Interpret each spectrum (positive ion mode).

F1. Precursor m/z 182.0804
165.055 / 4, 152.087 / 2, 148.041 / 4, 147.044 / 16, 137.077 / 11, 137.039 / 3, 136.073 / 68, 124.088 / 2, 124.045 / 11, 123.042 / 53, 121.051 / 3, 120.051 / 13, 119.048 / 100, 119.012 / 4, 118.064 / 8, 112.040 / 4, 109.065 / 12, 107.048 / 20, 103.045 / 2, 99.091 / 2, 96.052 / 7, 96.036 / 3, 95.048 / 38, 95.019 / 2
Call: The ion is C9H12NO3+. Likely class: Carboxylic acids and derivatives. (p = 1.00). RT = 0.4 min.
Assigned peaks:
- 95.048 C6H7O+ (loss of C3H5NO2)
- 107.048 C7H7O+ (loss of C2H5NO2)
- 109.065 C7H9O+ (loss of C2H3NO2)
- 118.064 C8H8N+ (loss of CH2O2 + H2O)
- 119.048 C8H7O+ (loss of CH5NO2)
- 147.044 C9H7O2+ (loss of H2O + NH3)
- 165.055 C9H9O3+ (loss of NH3)

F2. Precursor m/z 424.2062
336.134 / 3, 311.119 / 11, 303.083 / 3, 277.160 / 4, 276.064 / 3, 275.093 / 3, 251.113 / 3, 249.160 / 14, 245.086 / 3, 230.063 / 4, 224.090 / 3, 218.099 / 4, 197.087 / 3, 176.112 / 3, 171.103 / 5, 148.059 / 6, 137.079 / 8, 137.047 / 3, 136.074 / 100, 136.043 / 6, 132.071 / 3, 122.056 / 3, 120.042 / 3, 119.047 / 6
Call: Likely formula C20H29N3O7 ([M+H]+, ion C20H30N3O7+). (p = 0.93). RT = 2.2 min.
Assigned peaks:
- 136.074 C8H10NO+
- 148.059 C5H10NO4+
- 249.160 C14H21N2O2+
Candidates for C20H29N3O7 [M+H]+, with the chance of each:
- Tyr-Leu-Glu, CC(C)CC(NC(=O)C(N)Cc1ccc(O)cc1)C(=O)NC(CCC(=O)O)C(=O)O (0.49)
- Tyr-Ile-Glu, CCC(C)C(NC(=O)C(N)Cc1ccc(O)cc1)C(=O)NC(CCC(=O)O)C(=O)O (0.05)
- not listed (0.46)

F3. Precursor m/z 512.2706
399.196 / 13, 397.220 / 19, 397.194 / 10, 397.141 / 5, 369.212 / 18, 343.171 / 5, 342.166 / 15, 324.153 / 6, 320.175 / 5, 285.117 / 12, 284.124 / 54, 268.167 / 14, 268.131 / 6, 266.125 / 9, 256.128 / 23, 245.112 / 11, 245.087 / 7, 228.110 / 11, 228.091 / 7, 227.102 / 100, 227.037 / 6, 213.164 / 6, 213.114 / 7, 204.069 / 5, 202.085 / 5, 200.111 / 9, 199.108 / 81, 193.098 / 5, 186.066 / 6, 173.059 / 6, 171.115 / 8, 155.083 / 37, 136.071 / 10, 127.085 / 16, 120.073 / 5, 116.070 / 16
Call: Likely formula C23H37N5O8 ([M+H]+, ion C23H38N5O8+). (p = 0.92). RT = 2.6 min.
Assigned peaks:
- 116.070 C5H10NO2+
- 136.071 C3H10N3O3+
- 173.059 C11H9O2+
- 186.066 C10H8N3O+
- 193.098 C10H13N2O2+
- 199.108 C9H15N2O3+
- 202.085 C12H12NO2+
- 213.114 C12H13N4+
- 213.164 C16H21+
- 227.102 C10H15N2O4+
- 245.087 C8H13N4O5+
- 245.112 C10H17N2O5+
- 256.128 C11H18N3O4+
- 268.131 C17H18NO2+
- 284.124 C12H18N3O5+
- 285.117 C11H17N4O5+
- 320.175 C20H22N3O+
- 369.212 C17H29N4O5+
- 397.194 C19H29N2O7+

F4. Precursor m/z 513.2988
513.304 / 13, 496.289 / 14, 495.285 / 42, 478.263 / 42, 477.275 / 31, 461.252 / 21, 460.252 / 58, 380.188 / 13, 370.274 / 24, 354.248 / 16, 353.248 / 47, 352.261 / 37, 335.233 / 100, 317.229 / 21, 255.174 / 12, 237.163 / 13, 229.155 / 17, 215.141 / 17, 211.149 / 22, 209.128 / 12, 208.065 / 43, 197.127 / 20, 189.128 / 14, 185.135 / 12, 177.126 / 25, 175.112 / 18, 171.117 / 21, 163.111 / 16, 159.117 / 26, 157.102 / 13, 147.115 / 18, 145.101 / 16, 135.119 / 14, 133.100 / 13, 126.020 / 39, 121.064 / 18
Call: The ion is C26H45N2O6S+. Likely class: Steroids and steroid derivatives. (p = 0.96). RT = 3.4 min.
Assigned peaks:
- 121.064 C8H9O+
- 126.020 C2H8NO3S+
- 133.100 C10H13+
- 145.101 C11H13+
- 157.102 C12H13+
- 159.117 C12H15+
- 163.111 C11H15O+
- 171.117 C13H15+
- 175.112 C12H15O+
- 177.126 C12H17O+
- 185.135 C11H21S+
- 189.128 C13H17O+
- 197.127 C10H17N2O2+
- 209.128 C11H17N2O2+
- 215.141 C15H19O+
- 229.155 C11H21N2O3+
- 255.174 C18H23O+
- 352.261 C24H34NO+
- 380.188 C20H30NO4S+
- 460.252 C26H38NO4S+ (loss of 2 H2O + NH3)
- 477.275 C26H41N2O4S+ (loss of 2 H2O)
- 478.263 C26H40NO5S+ (loss of H2O + NH3)
- 495.285 C26H43N2O5S+ (loss of H2O)

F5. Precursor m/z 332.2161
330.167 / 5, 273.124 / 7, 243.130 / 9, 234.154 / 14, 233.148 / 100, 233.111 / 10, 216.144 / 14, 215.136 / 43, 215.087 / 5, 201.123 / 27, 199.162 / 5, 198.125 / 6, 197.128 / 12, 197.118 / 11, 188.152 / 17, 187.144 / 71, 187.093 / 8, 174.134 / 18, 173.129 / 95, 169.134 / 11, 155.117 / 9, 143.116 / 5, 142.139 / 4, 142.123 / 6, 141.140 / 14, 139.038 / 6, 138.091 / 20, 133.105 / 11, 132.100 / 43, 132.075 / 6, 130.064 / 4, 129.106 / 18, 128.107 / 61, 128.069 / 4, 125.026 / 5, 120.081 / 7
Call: Likely formula C15H29N3O5 ([M+H]+, ion C15H30N3O5+). (p = 0.92). RT = 3.6 min.
Assigned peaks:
- 120.081 C8H10N+
- 128.069 C6H10NO2+
- 128.107 C7H14NO+
- 130.064 C9H8N+
- 132.100 C6H14NO2+
- 138.091 C8H12NO+
- 139.038 C7H7O3+
- 141.140 C8H17N2+
- 142.123 C8H16NO+
- 143.116 C7H15N2O+
- 155.117 C8H15N2O+
- 169.134 C9H17N2O+
- 173.129 C8H17N2O2+
- 187.144 C9H19N2O2+
- 197.118 C11H17O3+
- 197.128 C10H17N2O2+
- 201.123 C9H17N2O3+
- 233.111 C9H17N2O5+ (loss of C6H13N)
- 233.148 C10H21N2O4+ (loss of C5H9NO)
Candidates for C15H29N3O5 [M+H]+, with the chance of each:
- Val-Thr-Ile, CCC(C)C(NC(=O)C(NC(=O)C(N)C(C)C)C(C)O)C(=O)O (0.08)
- Val-Thr-Leu, CC(C)CC(NC(=O)C(NC(=O)C(N)C(C)C)C(C)O)C(=O)O (0.06)
- not listed (0.86)

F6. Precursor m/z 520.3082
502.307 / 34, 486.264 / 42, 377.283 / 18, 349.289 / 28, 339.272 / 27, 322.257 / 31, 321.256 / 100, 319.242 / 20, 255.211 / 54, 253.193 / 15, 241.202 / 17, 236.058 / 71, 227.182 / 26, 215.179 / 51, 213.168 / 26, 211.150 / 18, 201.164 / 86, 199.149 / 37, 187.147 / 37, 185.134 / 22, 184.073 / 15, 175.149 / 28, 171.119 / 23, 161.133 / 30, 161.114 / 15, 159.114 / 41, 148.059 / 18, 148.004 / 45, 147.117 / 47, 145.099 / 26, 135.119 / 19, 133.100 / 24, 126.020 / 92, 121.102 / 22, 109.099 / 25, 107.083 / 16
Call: Ion formula probably C29H46NO5S+. (p = 0.76). RT = 4.9 min.
Assigned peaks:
- 121.102 C9H13+
- 126.020 C2H8NO3S+
- 133.100 C10H13+
- 147.117 C11H15+
- 148.059 C5H10NO4+
- 171.119 C10H19S+
- 175.149 C13H19+
- 185.134 C11H21S+
- 187.147 C14H19+
- 201.164 C15H21+
- 211.150 C13H23S+
- 213.168 C13H25S+
- 215.179 C16H23+
- 227.182 C14H27S+
- 236.058 C8H14NO5S+
- 253.193 C19H25+
- 255.211 C19H27+
- 321.256 C24H33+
- 339.272 C21H39OS+
- 486.264 C28H40NO4S+ (loss of CH6O)

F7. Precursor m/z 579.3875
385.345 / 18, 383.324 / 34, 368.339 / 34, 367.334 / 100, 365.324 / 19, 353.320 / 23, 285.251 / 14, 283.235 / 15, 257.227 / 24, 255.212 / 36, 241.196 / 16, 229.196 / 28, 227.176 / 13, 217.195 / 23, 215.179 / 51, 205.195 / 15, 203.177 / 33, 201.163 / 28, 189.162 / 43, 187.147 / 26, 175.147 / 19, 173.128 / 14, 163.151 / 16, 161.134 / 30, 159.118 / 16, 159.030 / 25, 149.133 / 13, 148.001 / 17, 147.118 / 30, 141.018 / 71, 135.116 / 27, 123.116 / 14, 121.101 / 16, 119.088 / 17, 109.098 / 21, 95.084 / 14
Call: The ion is C33H55O8+. (p = 0.91). RT = 5.5 min.
Assigned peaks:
- 95.084 C7H11+
- 121.101 C9H13+
- 123.116 C9H15+
- 135.116 C10H15+
- 141.018 C6H5O4+
- 149.133 C11H17+
- 159.030 C6H7O5+
- 159.118 C12H15+
- 175.147 C13H19+
- 187.147 C14H19+
- 189.162 C14H21+
- 201.163 C15H21+
- 203.177 C15H23+
- 205.195 C15H25+
- 215.179 C16H23+
- 217.195 C16H25+
- 229.196 C17H25+
- 241.196 C18H25+
- 255.212 C19H27+
- 257.227 C19H29+
- 353.320 C26H41+
- 367.334 C27H43+
- 385.345 C27H45O+

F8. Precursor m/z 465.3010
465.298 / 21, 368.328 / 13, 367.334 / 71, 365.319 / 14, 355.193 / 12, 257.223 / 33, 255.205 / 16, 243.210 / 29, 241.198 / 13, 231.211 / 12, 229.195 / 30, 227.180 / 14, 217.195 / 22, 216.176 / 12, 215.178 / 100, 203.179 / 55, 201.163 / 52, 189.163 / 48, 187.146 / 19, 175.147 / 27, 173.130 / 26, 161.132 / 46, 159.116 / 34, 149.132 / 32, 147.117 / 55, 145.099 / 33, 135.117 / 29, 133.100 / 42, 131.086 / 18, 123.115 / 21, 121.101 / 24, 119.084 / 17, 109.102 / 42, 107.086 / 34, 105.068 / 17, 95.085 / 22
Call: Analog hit: 26-Hydroxycholesterol | CC(CO)CCCC(C)C1CCC2C3CC=C4CC(O)CCC4(C)C3CCC12C | [M+H-H2O]+ | delta +79.9568 | +O3S. That gives C27H45O4S+. Most simply sulfate added, position undetermined. The scaffold is a hypothesis. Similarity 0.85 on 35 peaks. RT = 5.8 min.
Assigned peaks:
- 95.085 C7H11+
- 105.068 C8H9+
- 107.086 C8H11+
- 109.102 C8H13+
- 119.084 C9H11+
- 121.101 C9H13+
- 123.115 C9H15+
- 131.086 C10H11+
- 133.100 C10H13+
- 135.117 C10H15+
- 147.117 C11H15+
- 149.132 C11H17+
- 159.116 C12H15+
- 161.132 C12H17+
- 173.130 C13H17+
- 175.147 C13H19+
- 187.146 C14H19+
- 189.163 C14H21+
- 201.163 C15H21+
- 203.179 C15H23+
- 215.178 C16H23+
- 217.195 C16H25+
- 229.195 C17H25+
- 243.210 C18H27+
- 257.223 C19H29+
- 355.193 C19H31O4S+
- 465.298 C27H45O4S+ precursor

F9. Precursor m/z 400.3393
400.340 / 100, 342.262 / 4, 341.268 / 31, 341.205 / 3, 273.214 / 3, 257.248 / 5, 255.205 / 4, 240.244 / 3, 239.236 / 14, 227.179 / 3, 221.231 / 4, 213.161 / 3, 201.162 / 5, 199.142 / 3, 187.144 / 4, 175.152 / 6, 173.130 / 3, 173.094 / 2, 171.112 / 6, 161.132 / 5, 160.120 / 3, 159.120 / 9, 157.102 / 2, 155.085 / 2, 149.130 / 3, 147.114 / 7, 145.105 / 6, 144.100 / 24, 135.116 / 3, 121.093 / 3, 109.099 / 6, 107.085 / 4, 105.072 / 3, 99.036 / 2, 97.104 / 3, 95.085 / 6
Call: The ion is C23H46NO4+. Likely class: Fatty Acyls. (p = 0.98). RT = 5.9 min.
Assigned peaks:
- 95.085 C7H11+
- 107.085 C8H11+
- 135.116 C10H15+
- 144.100 C7H14NO2+
- 155.085 C12H11+
- 161.132 C12H17+
- 173.130 C13H17+
- 201.162 C15H21+
- 239.236 C16H31O+
- 257.248 C16H33O2+
- 341.268 C20H37O4+ (loss of C3H9N)
- 342.262 C19H36NO4+ (loss of C4H10)
- 400.340 C23H46NO4+ precursor

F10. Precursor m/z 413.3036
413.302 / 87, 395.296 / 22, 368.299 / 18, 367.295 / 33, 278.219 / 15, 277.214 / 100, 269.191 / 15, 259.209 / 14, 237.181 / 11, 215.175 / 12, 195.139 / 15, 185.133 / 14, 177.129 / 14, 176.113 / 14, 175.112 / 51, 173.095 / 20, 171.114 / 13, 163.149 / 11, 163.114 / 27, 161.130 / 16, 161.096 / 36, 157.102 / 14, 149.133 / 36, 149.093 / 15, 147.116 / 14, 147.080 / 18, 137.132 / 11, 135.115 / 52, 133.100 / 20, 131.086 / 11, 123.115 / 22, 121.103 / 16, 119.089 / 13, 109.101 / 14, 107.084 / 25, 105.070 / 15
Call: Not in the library, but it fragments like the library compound (CC(CCC(=O)O)C1CCC2C3=CC=C4CC(=O)CCC4(C)C3CCC21C) offset by +42.0470 = +C3H6. Likely C27H40O3, observed as [M+H]+. The formula is firmer than the structure. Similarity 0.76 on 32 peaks. RT = 7.0 min.
Assigned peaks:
- 105.070 C8H9+
- 107.084 C8H11+
- 131.086 C10H11+
- 133.100 C10H13+
- 135.115 C10H15+
- 137.132 C10H17+
- 147.080 C10H11O+
- 147.116 C11H15+
- 149.133 C11H17+
- 161.096 C11H13O+
- 163.149 C12H19+
- 173.095 C12H13O+
- 175.112 C12H15O+
- 185.133 C14H17+
- 195.139 C12H19O2+
- 277.214 C18H29O2+
- 395.296 C27H39O2+ (loss of H2O)
- 413.302 C27H41O3+ precursor

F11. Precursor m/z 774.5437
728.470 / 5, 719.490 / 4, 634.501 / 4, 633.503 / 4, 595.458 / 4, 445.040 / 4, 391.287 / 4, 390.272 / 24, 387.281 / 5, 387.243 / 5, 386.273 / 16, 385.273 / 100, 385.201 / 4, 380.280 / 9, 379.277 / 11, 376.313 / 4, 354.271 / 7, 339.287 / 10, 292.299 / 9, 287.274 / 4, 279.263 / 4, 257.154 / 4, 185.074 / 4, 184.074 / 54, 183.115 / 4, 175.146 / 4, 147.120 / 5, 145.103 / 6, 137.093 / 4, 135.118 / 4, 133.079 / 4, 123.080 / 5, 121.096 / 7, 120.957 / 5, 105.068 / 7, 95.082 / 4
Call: The ion is C45H77NO7P+. Likely class: Glycerophospholipids. (p = 0.95). RT = 7.4 min.
Assigned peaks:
- 105.068 C8H9+
- 123.080 C8H11O+
- 257.154 C17H21O2+
- 292.299 C20H38N+
- 339.287 C21H39O3+
- 380.280 C22H38NO4+
- 390.272 C20H41NO4P+

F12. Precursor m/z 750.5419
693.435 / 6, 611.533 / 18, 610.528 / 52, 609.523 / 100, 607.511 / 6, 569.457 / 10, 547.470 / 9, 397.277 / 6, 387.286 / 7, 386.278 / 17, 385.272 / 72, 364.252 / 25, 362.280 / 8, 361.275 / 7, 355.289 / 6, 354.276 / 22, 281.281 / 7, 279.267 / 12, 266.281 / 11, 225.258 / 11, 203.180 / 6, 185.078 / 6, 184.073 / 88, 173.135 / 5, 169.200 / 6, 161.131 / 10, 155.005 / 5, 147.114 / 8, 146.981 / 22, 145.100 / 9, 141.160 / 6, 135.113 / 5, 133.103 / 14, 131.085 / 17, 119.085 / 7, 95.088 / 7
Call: The ion is C43H77NO7P+. (p = 0.99). RT = 7.7 min.
Assigned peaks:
- 119.085 C9H11+
- 131.085 C10H11+
- 145.100 C11H13+
- 161.131 C12H17+
- 203.180 C15H23+
- 225.258 C16H33+
- 279.267 C19H35O+
- 281.281 C19H37O+
- 361.275 C23H37O3+
- 387.286 C25H39O3+
- 547.470 C35H63O4+
- 607.511 C41H67O3+
- 609.523 C41H69O3+
- 610.528 C37H73NO3P+

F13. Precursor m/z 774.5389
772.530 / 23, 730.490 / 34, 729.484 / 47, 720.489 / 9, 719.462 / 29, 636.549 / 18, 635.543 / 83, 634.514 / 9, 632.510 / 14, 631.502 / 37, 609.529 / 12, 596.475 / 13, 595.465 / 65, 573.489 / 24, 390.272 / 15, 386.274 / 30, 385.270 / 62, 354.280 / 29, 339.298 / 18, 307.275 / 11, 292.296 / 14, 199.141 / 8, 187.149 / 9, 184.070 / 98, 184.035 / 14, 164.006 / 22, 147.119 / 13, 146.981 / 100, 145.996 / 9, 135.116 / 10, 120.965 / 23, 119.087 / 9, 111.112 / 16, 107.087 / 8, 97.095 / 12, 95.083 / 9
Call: The ion is C43H78NNaO7P+. Likely class: Glycerophospholipids. This ion alone may not settle the call. (p = 0.93). RT = 7.8 min.
Assigned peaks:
- 107.087 C8H11+
- 135.116 C10H15+
- 145.996 C2H6NNaO3P+
- 146.981 C2H5NaO4P+
- 187.149 C14H19+
- 354.280 C24H36NO+
- 573.489 C37H65O4+
- 729.484 C41H71NaO7P+ (loss of C2H7N)

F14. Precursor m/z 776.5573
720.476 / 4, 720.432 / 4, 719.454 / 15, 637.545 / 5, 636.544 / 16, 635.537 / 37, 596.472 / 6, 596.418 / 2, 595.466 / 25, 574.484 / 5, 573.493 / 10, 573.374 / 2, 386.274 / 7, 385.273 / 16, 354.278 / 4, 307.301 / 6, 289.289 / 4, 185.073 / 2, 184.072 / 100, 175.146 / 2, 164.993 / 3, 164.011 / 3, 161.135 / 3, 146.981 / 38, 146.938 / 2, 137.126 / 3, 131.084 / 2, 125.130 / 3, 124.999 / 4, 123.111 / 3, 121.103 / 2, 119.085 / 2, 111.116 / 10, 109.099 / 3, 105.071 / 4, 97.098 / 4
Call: The ion is C45H79NO7P+. Likely class: Glycerophospholipids. (p = 0.93). RT = 7.9 min.
Assigned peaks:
- 111.116 C8H15+
- 184.072 C5H15NO4P+
- 307.301 C21H39O+
- 574.484 C36H64NO4+
- 635.537 C43H71O3+
- 636.544 C39H75NO3P+

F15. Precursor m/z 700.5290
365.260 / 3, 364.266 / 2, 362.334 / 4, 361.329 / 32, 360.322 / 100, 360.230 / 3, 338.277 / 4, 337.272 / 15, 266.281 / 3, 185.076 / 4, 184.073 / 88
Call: The ion is C39H75NO7P+. Likely class: Glycerophospholipids. (p = 0.97). RT = 8.2 min.
Assigned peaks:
- 337.272 C21H37O3+
- 361.329 C21H45O4+

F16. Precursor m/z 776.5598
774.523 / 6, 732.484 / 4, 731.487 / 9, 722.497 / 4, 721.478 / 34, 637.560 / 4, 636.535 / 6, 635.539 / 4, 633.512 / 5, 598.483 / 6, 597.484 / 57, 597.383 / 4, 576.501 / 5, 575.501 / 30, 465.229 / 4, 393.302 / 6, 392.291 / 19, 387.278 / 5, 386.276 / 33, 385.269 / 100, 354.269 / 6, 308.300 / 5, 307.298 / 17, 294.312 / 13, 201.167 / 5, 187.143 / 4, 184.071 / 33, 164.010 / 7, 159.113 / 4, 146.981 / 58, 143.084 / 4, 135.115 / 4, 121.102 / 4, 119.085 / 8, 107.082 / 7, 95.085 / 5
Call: The ion is C45H79NO7P+. Likely class: Glycerophospholipids. (p = 1.00). RT = 8.7 min.
Assigned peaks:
- 95.085 C7H11+
- 119.085 C9H11+
- 135.115 C10H15+
- 143.084 C11H11+
- 164.010 C4H7NO4P+
- 184.071 C5H15NO4P+
- 294.312 C20H40N+
- 307.298 C21H39O+
- 575.501 C37H67O4+

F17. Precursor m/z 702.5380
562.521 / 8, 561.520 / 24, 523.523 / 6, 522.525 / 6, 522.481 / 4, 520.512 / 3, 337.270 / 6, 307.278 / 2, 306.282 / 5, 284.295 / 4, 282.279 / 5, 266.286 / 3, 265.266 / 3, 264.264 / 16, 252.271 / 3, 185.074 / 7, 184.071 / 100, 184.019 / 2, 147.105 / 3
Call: The ion is C39H77NO7P+. Likely class: Glycerophospholipids. (p = 0.99). RT = 8.7 min.
Assigned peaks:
- 184.071 C5H15NO4P+
- 282.279 C18H36NO+
- 284.295 C18H38NO+
- 337.270 C21H37O3+
- 522.525 C34H68NO2+
- 523.523 C38H67+
- 561.520 C37H69O3+

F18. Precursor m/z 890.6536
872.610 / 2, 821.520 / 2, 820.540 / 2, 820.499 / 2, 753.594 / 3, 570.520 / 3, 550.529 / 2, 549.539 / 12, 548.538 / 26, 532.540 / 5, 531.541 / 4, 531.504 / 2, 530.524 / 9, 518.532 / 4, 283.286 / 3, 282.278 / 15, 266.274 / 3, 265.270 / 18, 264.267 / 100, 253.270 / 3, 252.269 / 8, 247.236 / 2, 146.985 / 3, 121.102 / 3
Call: Likely formula C48H91NO13 ([M+H]+, ion C48H92NO13+). (p = 0.95). RT = 8.8 min.
Assigned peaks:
- 252.269 C17H34N+
- 264.267 C18H34N+
- 282.278 C18H36NO+
- 518.532 C35H68NO+
- 530.524 C36H68NO+
- 532.540 C36H70NO+
- 548.538 C36H70NO2+

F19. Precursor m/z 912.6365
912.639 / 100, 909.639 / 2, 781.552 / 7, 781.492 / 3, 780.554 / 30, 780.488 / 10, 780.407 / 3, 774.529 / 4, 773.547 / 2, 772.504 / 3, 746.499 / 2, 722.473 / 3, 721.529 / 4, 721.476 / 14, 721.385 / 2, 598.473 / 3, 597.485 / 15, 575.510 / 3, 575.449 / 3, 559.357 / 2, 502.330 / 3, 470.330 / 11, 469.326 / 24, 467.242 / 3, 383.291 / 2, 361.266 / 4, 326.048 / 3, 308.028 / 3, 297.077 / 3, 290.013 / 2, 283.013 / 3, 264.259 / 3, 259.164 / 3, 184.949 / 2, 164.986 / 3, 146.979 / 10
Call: [M+Na]+ of Hex2Cer 36:1;O2, C48H91NO13. This ion alone may not settle the call. (p = 0.92). RT = 8.8 min.
Assigned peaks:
- 259.164 C15H24NaO2+
- 502.330 C24H49NNaO8+
- 575.449 C32H63O8+
- 597.485 C37H66NaO4+
- 721.476 C37H69O13+
- 773.547 C46H77O9+
- 780.554 C42H79NNaO10+
- 912.639 C48H91NNaO13+ precursor

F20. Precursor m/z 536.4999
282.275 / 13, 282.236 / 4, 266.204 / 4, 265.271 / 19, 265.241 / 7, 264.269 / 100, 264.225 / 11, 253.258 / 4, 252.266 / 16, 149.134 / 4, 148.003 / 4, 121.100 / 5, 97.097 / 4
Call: Level 3: Cer 18:1;O2/16:1 | C34H65NO3 | [M+H]+. RT = 9.1 min.
Assigned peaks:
- 121.100 C9H13+
- 252.266 C17H34N+
- 264.269 C18H34N+

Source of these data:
Source given for the study: animalia
MS platform: maXis
Preparation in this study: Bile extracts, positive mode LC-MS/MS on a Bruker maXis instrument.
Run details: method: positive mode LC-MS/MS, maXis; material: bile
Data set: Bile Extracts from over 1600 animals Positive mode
Tags: Bile Acids, Animals, Bile Salts
